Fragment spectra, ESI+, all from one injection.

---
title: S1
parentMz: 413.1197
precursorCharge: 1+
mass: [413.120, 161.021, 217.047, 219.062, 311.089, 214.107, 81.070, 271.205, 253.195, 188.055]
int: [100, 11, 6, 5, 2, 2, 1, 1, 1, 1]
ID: Peaks explained: 311.089 C16H16NaO5+, 219.062 C10H12NaO4+, 217.047 C10H10NaO4+, 161.021 C7H6NaO3+. Likely formula C20H22O8 ([M+Na]+, ion C20H22NaO8+). Confidence 0.92. Retention time: 281 s.

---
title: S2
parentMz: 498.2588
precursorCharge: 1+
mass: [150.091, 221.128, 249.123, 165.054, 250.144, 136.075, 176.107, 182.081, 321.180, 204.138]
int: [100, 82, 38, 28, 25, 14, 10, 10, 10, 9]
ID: Fragments: 249.123 C13H17N2O3+, 221.128 C12H17N2O2+, 150.091 C9H12NO+. Likely formula C27H35N3O6 ([M+H]+, ion C27H36N3O6+). Likely class: Polypeptides. Confidence 0.99. Retention time: 284 s.
Ranked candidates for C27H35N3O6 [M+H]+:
  COc1ccc(CC(N)C(=O)NC(C)C(=O)NC(Cc2ccc(OCC=C(C)C)cc2)C(=O)O)cc1 (in silico) (0.11)
  other (0.89)

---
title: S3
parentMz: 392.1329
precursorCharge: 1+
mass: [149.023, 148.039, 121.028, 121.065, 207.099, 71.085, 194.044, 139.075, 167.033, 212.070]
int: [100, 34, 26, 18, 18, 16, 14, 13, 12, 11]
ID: Ion formula probably C19H22NO8+. Confidence 0.77. Retention time: 287 s.

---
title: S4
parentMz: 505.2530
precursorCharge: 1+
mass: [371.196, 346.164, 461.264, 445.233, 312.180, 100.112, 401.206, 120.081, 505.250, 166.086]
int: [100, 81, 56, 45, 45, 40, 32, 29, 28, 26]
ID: Fragments: 461.264 C25H37N2O6+, 445.233 C24H33N2O6+, 371.196 C21H27N2O4+, 346.164 C19H24NO5+, 312.180 C16H26NO5+, 100.112 C6H14N+. Composition C26H37N2O8+; not identified further. Confidence 0.92. Retention time: 296 s.

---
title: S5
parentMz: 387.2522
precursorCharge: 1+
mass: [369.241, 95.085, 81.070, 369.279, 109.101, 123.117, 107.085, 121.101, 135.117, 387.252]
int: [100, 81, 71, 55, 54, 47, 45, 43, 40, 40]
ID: Fragments: 369.241 C24H33O3+, 95.085 C7H11+, 81.070 C6H9+. Composition C24H35O4+; not identified further. Confidence 1.00. Retention time: 321 s.

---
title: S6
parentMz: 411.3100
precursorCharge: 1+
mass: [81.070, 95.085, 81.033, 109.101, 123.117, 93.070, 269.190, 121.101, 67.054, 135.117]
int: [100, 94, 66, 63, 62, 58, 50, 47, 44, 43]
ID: Assigned ions: 123.117 C9H15+, 109.101 C8H13+, 95.085 C7H11+, 93.070 C7H9+, 81.070 C6H9+, 81.033 C5H5O+. Composition C24H43O5+; not identified further. Confidence 0.93. Retention time: 327 s.

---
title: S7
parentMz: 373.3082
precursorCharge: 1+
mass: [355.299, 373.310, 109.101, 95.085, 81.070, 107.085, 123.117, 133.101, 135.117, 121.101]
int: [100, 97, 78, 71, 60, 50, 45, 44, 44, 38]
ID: Peaks explained: 355.299 C25H39O+, 109.101 C8H13+, 95.085 C7H11+, 81.070 C6H9+. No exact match. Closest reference: Protopanaxatriol, CC(C)=CCCC(C)(O)C1CCC2(C)C1C(O)CC1C3(C)CCC(O)C(C)(C)C3C(O)CC12C ([M+H-2H2O]+ 441.3727), shifted by -68.0626 (-C5H8). Ion formula C25H41O2+. The link is tentative. Retention time: 332 s.

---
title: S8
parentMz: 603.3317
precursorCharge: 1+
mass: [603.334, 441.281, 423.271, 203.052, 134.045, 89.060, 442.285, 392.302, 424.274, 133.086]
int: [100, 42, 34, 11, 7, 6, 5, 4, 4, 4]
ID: Assigned ions: 441.281 C22H42NaO7+, 423.271 C22H40NaO6+. Likely formula C28H52O12 ([M+Na]+, ion C28H52NaO12+). Confidence 0.93. Retention time: 399 s.

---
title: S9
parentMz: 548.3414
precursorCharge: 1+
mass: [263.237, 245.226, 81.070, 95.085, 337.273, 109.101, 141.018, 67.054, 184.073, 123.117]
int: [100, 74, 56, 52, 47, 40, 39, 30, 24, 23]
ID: Fragments: 263.237 C18H31O+, 245.226 C18H29+. Likely formula C27H46O10 ([M+NH4]+, ion C27H50NO10+). Likely class: Fatty Acyls. Confidence 0.90. Retention time: 399 s.

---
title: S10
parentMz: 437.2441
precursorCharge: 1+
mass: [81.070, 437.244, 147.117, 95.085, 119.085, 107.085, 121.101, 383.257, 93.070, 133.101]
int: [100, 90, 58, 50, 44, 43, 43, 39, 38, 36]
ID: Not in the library, but it fragments like terpestacin (CC1=CCC2(C)C(=O)C(=O)C(=C(C)CO)C2CCC(C)C(O)CCC(C)=CCC1) offset by +33.9610 = +Cl -H. Formula C25H37ClO4, [M+H]+. Most simply a chlorinated form, position undetermined. Treat the relationship as a lead only. Retention time: 411 s.

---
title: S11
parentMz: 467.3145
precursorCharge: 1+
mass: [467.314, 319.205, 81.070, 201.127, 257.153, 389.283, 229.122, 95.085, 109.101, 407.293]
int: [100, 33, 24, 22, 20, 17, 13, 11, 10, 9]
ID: Fragments: 319.205 C23H27O+, 201.127 C14H17O+, 81.070 C6H9+. Composition C30H43O4+; not identified further. Likely class: Steroids and steroid derivatives. Confidence 0.96. Retention time: 427 s.

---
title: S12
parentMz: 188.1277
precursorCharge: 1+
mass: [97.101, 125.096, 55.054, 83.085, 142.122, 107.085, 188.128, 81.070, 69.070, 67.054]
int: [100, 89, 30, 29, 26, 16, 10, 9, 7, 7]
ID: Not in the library, but it fragments like Azelaic acid (O=C(O)CCCCCCCC(=O)O) offset by -0.9840 = +HN -O. So [M+H]+ of C9H17NO3. Suggests O replaced by NH (such as acid to amide). The scaffold is a hypothesis. Retention time: 439 s.

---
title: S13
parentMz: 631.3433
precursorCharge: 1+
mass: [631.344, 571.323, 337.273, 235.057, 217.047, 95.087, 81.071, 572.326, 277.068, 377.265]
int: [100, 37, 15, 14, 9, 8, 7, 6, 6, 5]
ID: Peaks explained: 571.323 C31H48NaO8+, 377.265 C21H38NaO4+, 337.273 C21H37O3+, 277.068 C12H14NaO6+, 235.057 C10H12NaO5+, 217.047 C10H10NaO4+. Composition C33H52NaO10+; not identified further. Confidence 0.98. Retention time: 462 s.

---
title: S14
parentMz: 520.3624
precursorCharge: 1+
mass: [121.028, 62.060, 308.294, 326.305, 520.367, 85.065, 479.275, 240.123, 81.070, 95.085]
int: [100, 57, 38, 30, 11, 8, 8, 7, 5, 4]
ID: Fragments: 326.305 C20H40NO2+, 308.294 C20H38NO+, 121.028 C7H5O2+, 62.060 C2H8NO+. Ion formula probably C30H50NO6+. Confidence 0.79. Retention time: 502 s.

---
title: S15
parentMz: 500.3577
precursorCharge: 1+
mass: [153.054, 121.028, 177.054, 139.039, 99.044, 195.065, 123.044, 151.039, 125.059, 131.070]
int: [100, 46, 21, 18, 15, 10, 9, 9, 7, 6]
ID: Assigned ions: 153.054 C8H9O3+, 121.028 C7H5O2+. Likely formula C27H46O7 ([M+NH4]+, ion C27H50NO7+). Confidence 0.93. Retention time: 506 s.

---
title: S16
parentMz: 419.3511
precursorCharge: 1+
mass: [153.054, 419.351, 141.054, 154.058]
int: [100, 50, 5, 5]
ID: Fragments: 153.054 C8H9O3+, 141.054 C7H9O3+. Likely formula C27H46O3 ([M+H]+, ion C27H47O3+). Confidence 0.91. Retention time: 612 s.
Ranked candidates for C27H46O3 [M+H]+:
  CCCCCCCCCCCCCCCCCCCCC1=CC(=O)C=C(OC)C1=O (in silico) (0.08)
  COc1c(O)cc(O)cc1CCC(C)CCCC(C)CCCC(C)CCC=C(C)C (0.04)
  other (0.88)

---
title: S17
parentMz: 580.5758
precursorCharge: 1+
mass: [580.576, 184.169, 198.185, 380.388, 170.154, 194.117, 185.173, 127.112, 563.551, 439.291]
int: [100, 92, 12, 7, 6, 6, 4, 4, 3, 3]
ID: Assigned ions: 380.388 C25H50NO+, 198.185 C12H24NO+, 184.169 C11H22NO+. Likely formula C36H73N3O2 ([M+H]+, ion C36H74N3O2+). Likely class: Fatty Acyls. Confidence 0.85. Retention time: 725 s.

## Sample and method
Organism or sample type: Alternaria
Mass spectrometer: Q Exactive
Time: 3 weeks
Method: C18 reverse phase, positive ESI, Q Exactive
Extract: ethyl acetate
Material: fungal culture extract
Title: Chemical and Genetic Fungal Diversity
Tags: LCMS, ALTERNARIA
